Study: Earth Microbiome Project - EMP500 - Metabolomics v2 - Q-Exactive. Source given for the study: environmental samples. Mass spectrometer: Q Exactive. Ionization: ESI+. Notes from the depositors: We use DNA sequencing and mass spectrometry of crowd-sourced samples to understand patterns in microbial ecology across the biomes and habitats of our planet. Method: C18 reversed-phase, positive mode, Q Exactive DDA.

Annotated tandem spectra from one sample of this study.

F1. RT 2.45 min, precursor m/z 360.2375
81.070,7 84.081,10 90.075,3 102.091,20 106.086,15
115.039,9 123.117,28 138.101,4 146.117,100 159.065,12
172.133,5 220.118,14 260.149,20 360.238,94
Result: Likely formula C18H33NO6 ([M+H]+, ion C18H34NO6+). Estimated probability 0.97.
Peaks:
360.238 C18H34NO6+ (precursor)
260.149 C12H22NO5+
220.118 C9H18NO5+
172.133 C9H18NO2+
159.065 C7H11O4+
146.117 C7H16NO2+
123.117 C9H15+
115.039 C5H7O3+
106.086 C4H12NO2+
102.091 C5H12NO+
84.081 C5H10N+
81.070 C6H9+
Structure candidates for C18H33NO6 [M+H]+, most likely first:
0.04 COC(=O)CCC(=O)OC1CC(C)(C)N(OCC(C)(C)O)C(C)(C)C1
0.03 CC(C)(O)CON1C(C)(C)CC(OC(=O)CCCC(=O)O)CC1(C)C
0.03 CC1(C)CC(O)CC(C)(C)N1CCOCCOC(=O)CCCC(=O)O (in silico)
0.90 not listed

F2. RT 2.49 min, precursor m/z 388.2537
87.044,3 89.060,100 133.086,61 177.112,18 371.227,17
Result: Octaethylene glycol, OCCOCCOCCOCCOCCOCCOCCOCCO; C16H34O9, [M+NH4]+. No standard was run. Estimated probability 0.91.
Peaks:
371.227 C16H35O9+
177.112 C8H17O4+ (*CCOCCOCCOCCO)
133.086 C6H13O3+ (*CCOCCOCCO)
89.060 C4H9O2+ (*CCOCCO)
Structure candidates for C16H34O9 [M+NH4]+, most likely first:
0.91 Octaethylene glycol, OCCOCCOCCOCCOCCOCCOCCOCCO
0.09 not listed

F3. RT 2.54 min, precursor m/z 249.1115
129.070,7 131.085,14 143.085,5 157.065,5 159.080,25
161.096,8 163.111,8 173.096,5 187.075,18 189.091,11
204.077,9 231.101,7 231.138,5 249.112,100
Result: Ion formula C14H17O4+; adduct and structure open. Estimated probability 1.00.
Peaks:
249.112 C14H17O4+ (precursor)
231.101 C14H15O3+
204.077 C12H12O3+•
189.091 C12H13O2+
187.075 C12H11O2+
173.096 C12H13O+
163.111 C11H15O+
161.096 C11H13O+
159.080 C11H11O+
157.065 C11H9O+
143.085 C11H11+
131.085 C10H11+
129.070 C10H9+

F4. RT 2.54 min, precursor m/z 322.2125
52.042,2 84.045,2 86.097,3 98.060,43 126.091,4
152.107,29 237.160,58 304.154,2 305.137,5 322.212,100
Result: Likely formula C17H27N3O3 ([M+H]+, ion C17H28N3O3+). Estimated probability 0.72.
Peaks:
322.212 C17H28N3O3+ (precursor)
237.160 C13H21N2O2+
152.107 C9H14NO+
126.091 C7H12NO+
98.060 C5H8NO+
86.097 C5H12N+

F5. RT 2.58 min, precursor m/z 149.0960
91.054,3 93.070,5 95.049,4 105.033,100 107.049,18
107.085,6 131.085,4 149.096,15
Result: Ion formula C10H13O+; adduct and structure open. Estimated probability 1.00.
Peaks:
149.096 C10H13O+ (precursor)
131.085 C10H11+
107.085 C8H11+
107.049 C7H7O+
105.033 C7H5O+
95.049 C6H7O+
93.070 C7H9+
